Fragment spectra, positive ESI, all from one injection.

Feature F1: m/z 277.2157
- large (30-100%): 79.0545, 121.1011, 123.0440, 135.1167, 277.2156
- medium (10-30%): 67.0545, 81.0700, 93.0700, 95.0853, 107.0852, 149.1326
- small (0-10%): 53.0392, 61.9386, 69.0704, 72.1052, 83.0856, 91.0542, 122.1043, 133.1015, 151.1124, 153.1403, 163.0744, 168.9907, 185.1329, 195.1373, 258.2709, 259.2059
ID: Composition C18H29O2+; not identified further. Class: Fatty Acyls. RT = 5.1 min.
Peak assignments: 277.2156: precursor; 259.2059: C18H27O+; 195.1373: C12H19O2+; 163.0744: C10H11O2+; 151.1124: C10H15O+; 149.1326: C11H17+; 135.1167: C10H15+; 133.1015: C10H13+; 123.0440: C7H7O2+; 121.1011: C9H13+; 107.0852: C8H11+; 95.0853: C7H11+; 93.0700: C7H9+; 91.0542: C7H7+; 83.0856: C6H11+; 81.0700: C6H9+; 79.0545: C6H7+; 69.0704: C5H9+; 67.0545: C5H7+

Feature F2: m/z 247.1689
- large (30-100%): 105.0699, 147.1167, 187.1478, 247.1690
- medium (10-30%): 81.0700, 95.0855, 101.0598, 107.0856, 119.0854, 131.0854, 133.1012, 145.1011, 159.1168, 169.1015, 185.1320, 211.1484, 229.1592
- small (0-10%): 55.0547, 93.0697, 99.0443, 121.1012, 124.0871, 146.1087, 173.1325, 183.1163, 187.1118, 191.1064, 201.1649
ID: Composition C16H23O2+; not identified further. RT = 5.1 min.
Peak assignments: 247.1690: precursor; 229.1592: C16H21O+; 211.1484: C16H19+; 191.1064: C12H15O2+; 187.1478: C14H19+; 187.1118: C13H15O+; 185.1320: C14H17+; 183.1163: C14H15+; 173.1325: C13H17+; 169.1015: C13H13+; 159.1168: C12H15+; 147.1167: C11H15+; 145.1011: C11H13+; 133.1012: C10H13+; 131.0854: C10H11+; 121.1012: C9H13+; 119.0854: C9H11+; 107.0856: C8H11+; 105.0699: C8H9+; 101.0598: C5H9O2+; 99.0443: C5H7O2+; 95.0855: C7H11+; 93.0697: C7H9+; 81.0700: C6H9+; 55.0547: C4H7+

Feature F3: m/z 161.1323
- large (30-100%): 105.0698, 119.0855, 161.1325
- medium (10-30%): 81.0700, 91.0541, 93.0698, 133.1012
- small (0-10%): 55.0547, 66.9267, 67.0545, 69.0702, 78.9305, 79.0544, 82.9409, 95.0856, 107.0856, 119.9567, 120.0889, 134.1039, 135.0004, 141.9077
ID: Composition C12H17+; not identified further. RT = 5.1 min.
Peak assignments: 161.1325: precursor; 133.1012: C10H13+; 119.0855: C9H11+; 107.0856: C8H11+; 105.0698: C8H9+; 95.0856: C7H11+; 93.0698: C7H9+; 91.0541: C7H7+; 81.0700: C6H9+; 79.0544: C6H7+; 69.0702: C5H9+; 67.0545: C5H7+

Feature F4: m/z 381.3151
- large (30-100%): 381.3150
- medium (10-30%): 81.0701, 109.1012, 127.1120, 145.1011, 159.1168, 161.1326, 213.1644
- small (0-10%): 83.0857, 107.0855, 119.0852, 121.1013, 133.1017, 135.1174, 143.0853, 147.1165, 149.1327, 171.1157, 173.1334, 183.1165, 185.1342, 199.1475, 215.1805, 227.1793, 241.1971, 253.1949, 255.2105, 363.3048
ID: Composition C27H41O+; not identified further. Class: Steroids and steroid derivatives. RT = 5.1 min.
Candidates, with the chance of each: CC(C=CC1CC1C)C1CCC2C3=CC=C4CC(O)CCC4(C)C3CCC21C as [M+H]+ 0.04; C=C(C)CC=CC(C)C1CCC2C3=CC=C4CC(O)CCC4(C)C3CCC21C as [M+H]+ 0.04; CC(=CC=CC(C)C1CCC2C3=CC=C4CCCCC4(C)C3CCC21C)CO as [M+H]+ 0.03; Secalciferol, C=C1CCC(O)CC1=CC=C1CCCC2(C)C1CCC2C(C)CCC(O)C(C)(C)O as [M+H-2H2O]+ 0.03; other 0.86
Peak assignments: 381.3150: precursor; 363.3048: C27H39+; 255.2105: C19H27+; 253.1949: C19H25+; 227.1793: C17H23+; 213.1644: C16H21+; 199.1475: C15H19+; 183.1165: C14H15+; 173.1334: C13H17+; 161.1326: C12H17+; 159.1168: C12H15+; 149.1327: C11H17+; 147.1165: C11H15+; 145.1011: C11H13+; 143.0853: C11H11+; 135.1174: C10H15+; 133.1017: C10H13+; 127.1120: C8H15O+; 121.1013: C9H13+; 119.0852: C9H11+; 109.1012: C8H13+; 107.0855: C8H11+; 83.0857: C6H11+; 81.0701: C6H9+

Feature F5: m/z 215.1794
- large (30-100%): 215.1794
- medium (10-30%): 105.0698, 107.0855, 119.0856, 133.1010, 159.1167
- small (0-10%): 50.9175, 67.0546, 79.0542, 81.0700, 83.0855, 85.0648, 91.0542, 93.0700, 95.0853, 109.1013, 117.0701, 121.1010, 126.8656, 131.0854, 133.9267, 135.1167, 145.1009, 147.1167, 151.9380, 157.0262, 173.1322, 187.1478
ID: Composition C16H23+; not identified further. RT = 5.1 min.
Peak assignments: 215.1794: precursor; 187.1478: C14H19+; 173.1322: C13H17+; 159.1167: C12H15+; 147.1167: C11H15+; 145.1009: C11H13+; 135.1167: C10H15+; 133.1010: C10H13+; 131.0854: C10H11+; 121.1010: C9H13+; 119.0856: C9H11+; 117.0701: C9H9+; 109.1013: C8H13+; 107.0855: C8H11+; 105.0698: C8H9+; 95.0853: C7H11+; 93.0700: C7H9+; 91.0542: C7H7+; 83.0855: C6H11+; 81.0700: C6H9+; 79.0542: C6H7+; 67.0546: C5H7+

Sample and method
Source: Rattus
Instrument: Q Exactive
Preparation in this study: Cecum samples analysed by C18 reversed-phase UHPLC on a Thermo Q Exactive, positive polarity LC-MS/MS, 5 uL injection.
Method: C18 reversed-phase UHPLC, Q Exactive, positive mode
Material: cecum
Project: SEED - Rat Cecum
Tags: SEED, CMI, rat, cecum
